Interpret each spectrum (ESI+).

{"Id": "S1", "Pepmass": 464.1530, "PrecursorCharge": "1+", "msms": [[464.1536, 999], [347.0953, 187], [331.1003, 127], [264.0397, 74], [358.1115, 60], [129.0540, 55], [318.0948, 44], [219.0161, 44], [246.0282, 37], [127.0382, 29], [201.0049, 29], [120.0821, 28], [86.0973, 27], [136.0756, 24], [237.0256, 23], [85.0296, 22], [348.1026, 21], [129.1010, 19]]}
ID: Ion C20H27NNaO10+, likely [M+Na]+ of C20H27NO10; structure open. Likely class: Organooxygen compounds. (p = 0.96). Retention time: 3.3 min.
Fragment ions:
- m/z 86.0973 C5H12N+
- m/z 127.0382 C6H7O3+
- m/z 129.0540 C6H9O3+
- m/z 136.0756 C8H10NO+
- m/z 237.0256 C10H7NO6+•
- m/z 318.0948 C14H17NNaO6+
- m/z 331.1003 C12H20NaO9+
- m/z 464.1536 C20H27NNaO10+ (precursor)
Structure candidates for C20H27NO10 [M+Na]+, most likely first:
- Mandelonitrile rutinoside, CC1OC(OCC2OC(OC(C#N)c3ccccc3)C(O)C(O)C2O)C(O)C(O)C1O (0.15)
- CC1OC(OC2C(OC(C#N)c3ccccc3)OC(CO)C(O)C2O)C(O)C(O)C1O (in silico) (0.14)
- other (0.71)

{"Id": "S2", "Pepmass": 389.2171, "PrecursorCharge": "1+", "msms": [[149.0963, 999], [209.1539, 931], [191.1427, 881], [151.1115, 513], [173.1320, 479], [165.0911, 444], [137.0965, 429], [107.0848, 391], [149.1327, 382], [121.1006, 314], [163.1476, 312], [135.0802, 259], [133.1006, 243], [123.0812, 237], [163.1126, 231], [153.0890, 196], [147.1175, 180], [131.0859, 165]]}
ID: Ion C19H33O8+, likely [M+H]+ of C19H32O8; structure open. Likely class: Fatty Acyls. (p = 0.95). Retention time: 3.5 min.
Fragment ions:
- m/z 107.0848 C8H11+
- m/z 121.1006 C9H13+
- m/z 123.0812 C8H11O+
- m/z 131.0859 C10H11+
- m/z 133.1006 C10H13+
- m/z 135.0802 C9H11O+
- m/z 137.0965 C9H13O+
- m/z 147.1175 C11H15+
- m/z 149.0963 C10H13O+
- m/z 149.1327 C11H17+
- m/z 151.1115 C10H15O+
- m/z 163.1476 C12H19+
- m/z 165.0911 C10H13O2+
- m/z 173.1320 C13H17+
- m/z 191.1427 C13H19O+
- m/z 209.1539 C13H21O2+

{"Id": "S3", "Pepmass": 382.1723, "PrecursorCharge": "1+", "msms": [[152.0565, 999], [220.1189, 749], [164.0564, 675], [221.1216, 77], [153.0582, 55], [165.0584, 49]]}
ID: Ion C16H24N5O6+, likely [M+H]+ of C16H23N5O6; structure open. (p = 0.93). Retention time: 3.3 min.
Fragment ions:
- m/z 152.0565 C5H6N5O+
- m/z 164.0564 C6H6N5O+
- m/z 220.1189 C10H14N5O+

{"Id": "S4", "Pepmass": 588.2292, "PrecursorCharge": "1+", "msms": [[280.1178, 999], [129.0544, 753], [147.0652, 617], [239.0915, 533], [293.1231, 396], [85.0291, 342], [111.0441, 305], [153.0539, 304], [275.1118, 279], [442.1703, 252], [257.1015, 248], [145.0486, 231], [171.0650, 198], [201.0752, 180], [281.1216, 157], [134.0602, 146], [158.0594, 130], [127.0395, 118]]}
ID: The ion is C26H38NO14+. (p = 0.99). Retention time: 3.3 min.
Fragment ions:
- m/z 85.0291 C4H5O2+
- m/z 111.0441 C6H7O2+
- m/z 127.0395 C6H7O3+
- m/z 129.0544 C6H9O3+
- m/z 134.0602 C8H8NO+
- m/z 145.0486 C6H9O4+
- m/z 147.0652 C6H11O4+
- m/z 153.0539 C8H9O3+
- m/z 158.0594 C10H8NO+
- m/z 171.0650 C8H11O4+
- m/z 201.0752 C9H13O5+
- m/z 239.0915 C12H15O5+
- m/z 257.1015 C12H17O6+
- m/z 275.1118 C12H19O7+
- m/z 280.1178 C14H18NO5+
- m/z 293.1231 C12H21O8+
- m/z 442.1703 C20H28NO10+

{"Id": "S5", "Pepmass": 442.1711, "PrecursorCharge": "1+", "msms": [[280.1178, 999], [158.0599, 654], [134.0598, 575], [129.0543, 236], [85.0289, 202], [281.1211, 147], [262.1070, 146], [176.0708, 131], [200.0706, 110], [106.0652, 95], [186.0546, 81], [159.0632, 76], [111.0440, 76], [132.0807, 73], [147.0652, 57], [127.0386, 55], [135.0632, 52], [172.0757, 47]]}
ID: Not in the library, but it fragments like amygdalin (N#CC(OC1OC(COC2OC(CO)C(O)C(O)C2O)C(O)C(O)C1O)c1ccccc1) offset by -15.9949 = -O. That gives C20H27NO10 ([M+H]+). Suggests one oxygen fewer (a deoxy form). Treat the relationship as a lead only. May be an in-source fragment of S4. Retention time: 3.3 min.
Fragment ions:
- m/z 85.0289 C4H5O2+
- m/z 106.0652 C7H8N+
- m/z 111.0440 C6H7O2+
- m/z 127.0386 C6H7O3+
- m/z 129.0543 C6H9O3+
- m/z 134.0598 C8H8NO+
- m/z 147.0652 C6H11O4+
- m/z 158.0599 C10H8NO+
- m/z 172.0757 C11H10NO+
- m/z 176.0708 C10H10NO2+
- m/z 186.0546 C11H8NO2+
- m/z 200.0706 C12H10NO2+
- m/z 262.1070 C14H16NO4+
- m/z 280.1178 C14H18NO5+

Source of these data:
Source given for the study: food metagenome
MS platform: maXis
Study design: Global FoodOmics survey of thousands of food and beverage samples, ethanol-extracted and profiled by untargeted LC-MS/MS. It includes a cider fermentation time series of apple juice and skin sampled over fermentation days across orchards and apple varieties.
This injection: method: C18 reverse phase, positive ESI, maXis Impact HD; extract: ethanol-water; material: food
Data set: GFOP - Food - Plate1-26;28
